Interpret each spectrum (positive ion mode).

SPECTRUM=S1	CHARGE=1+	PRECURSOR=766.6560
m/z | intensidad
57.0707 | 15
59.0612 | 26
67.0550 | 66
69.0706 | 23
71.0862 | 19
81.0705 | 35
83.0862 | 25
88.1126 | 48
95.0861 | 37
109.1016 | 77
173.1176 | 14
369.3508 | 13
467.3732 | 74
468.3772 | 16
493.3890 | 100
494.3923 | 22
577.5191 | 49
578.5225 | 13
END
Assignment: Ion formula C46H88NO7+; adduct and structure open. Class: Glycerolipids. RT = 673 s

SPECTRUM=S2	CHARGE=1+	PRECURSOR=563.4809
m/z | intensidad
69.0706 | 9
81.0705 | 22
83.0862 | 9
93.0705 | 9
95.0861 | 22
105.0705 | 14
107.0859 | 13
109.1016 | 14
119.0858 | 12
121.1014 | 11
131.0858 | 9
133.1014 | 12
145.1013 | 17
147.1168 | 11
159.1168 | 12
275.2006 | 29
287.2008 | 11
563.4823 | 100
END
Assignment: Precursor ion composition C39H63O2+; no structure assigned. RT = 683 s

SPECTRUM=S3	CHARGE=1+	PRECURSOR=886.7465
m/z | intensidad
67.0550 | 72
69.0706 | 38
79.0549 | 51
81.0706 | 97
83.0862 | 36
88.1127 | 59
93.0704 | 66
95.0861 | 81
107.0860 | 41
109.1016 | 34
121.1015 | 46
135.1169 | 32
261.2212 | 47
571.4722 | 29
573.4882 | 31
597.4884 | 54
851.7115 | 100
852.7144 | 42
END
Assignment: Ion formula C55H100NO7+; adduct and structure open. RT = 683 s

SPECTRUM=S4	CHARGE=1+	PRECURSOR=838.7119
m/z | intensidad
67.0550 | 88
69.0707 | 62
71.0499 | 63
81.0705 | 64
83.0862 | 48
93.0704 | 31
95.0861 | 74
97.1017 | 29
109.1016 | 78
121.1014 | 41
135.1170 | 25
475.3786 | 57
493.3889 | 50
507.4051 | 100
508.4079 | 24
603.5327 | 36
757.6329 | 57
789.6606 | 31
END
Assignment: Likely formula C50H92O8 ([M+NH4]+, ion C50H96NO8+). Class: Glycerolipids. RT = 692 s.
Chance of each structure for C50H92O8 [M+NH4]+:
- CCCCCCCCC=CCCCCCCCC(=O)OCC(COC(=O)CCCCCCCC(OC)OC)OC(=O)CCCCCCCC=CCCCCCCCC (in silico), p=0.12
- CCCCCCCCC=CCCCCCCCC(=O)OCC(COC(=O)CCCCCCCC=CCCCCCCCC)OC(=O)CCCCCCCC(OC)OC (in silico), p=0.04
- not listed, p=0.84

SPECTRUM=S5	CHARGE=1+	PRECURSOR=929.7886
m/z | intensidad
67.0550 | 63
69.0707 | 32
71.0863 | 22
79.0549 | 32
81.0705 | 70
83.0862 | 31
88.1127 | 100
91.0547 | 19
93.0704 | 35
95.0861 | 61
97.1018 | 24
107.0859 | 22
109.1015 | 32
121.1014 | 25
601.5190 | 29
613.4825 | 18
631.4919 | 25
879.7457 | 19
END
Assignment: Ion formula C57H105N2O7+; adduct and structure open. This ion alone may not settle the call. RT = 700 s

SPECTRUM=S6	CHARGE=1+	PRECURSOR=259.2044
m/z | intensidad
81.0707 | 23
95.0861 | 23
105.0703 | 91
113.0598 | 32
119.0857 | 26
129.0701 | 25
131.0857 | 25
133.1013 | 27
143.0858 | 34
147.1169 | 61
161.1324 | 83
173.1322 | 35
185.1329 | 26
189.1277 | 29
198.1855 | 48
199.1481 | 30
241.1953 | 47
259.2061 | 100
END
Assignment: Ion formula C18H27O+; adduct and structure open. Class: Fatty Acyls. RT = 711 s

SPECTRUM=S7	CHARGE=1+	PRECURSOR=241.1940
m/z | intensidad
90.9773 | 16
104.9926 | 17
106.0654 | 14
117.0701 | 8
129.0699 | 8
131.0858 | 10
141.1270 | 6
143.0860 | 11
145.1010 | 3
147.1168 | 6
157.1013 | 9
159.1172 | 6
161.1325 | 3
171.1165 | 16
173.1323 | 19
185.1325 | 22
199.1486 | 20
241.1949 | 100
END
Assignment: Ion formula C18H25+; adduct and structure open. RT = 711 s

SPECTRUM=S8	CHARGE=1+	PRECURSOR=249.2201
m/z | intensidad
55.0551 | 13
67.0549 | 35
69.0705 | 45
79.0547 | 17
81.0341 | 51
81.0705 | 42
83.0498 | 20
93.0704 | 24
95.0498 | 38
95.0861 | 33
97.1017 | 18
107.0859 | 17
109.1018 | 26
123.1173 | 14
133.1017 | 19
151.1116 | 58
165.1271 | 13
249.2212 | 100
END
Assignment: Ion formula C17H29O+; adduct and structure open. RT = 711 s

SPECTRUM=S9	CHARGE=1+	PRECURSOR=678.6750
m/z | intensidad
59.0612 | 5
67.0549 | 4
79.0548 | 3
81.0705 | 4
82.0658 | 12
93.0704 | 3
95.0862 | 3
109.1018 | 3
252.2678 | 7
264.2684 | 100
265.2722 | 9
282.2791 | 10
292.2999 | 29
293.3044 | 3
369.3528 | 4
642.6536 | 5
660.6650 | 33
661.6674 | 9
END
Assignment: Cer 18:1;O2/26:0, C44H87NO3, [M+H]+; ceramide by its class-specific fragments. RT = 729 s

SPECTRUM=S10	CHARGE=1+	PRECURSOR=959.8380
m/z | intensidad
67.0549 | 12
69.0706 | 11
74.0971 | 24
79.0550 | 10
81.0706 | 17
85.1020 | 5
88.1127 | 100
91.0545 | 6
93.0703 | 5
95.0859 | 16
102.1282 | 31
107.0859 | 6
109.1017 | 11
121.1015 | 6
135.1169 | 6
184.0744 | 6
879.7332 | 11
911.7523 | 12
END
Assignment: Ion formula C59H111N2O7+; adduct and structure open. This ion alone may not settle the call. RT = 731 s

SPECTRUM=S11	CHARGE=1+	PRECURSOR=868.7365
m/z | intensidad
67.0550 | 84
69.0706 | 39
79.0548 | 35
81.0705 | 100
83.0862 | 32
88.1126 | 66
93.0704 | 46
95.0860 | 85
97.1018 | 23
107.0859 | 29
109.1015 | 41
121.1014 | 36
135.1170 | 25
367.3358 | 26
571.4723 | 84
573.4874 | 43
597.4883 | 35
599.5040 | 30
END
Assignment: Ion formula C55H98NO6+; adduct and structure open. Class: Glycerolipids. RT = 737 s

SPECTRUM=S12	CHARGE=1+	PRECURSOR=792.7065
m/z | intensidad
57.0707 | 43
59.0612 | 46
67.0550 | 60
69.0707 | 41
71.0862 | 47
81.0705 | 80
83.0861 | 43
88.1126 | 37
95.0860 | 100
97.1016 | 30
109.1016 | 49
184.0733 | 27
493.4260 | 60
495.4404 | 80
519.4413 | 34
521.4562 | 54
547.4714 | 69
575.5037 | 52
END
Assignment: Ion formula C49H94NO6+; adduct and structure open. Class: Glycerolipids. RT = 746 s

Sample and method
Species: Homo sapiens
This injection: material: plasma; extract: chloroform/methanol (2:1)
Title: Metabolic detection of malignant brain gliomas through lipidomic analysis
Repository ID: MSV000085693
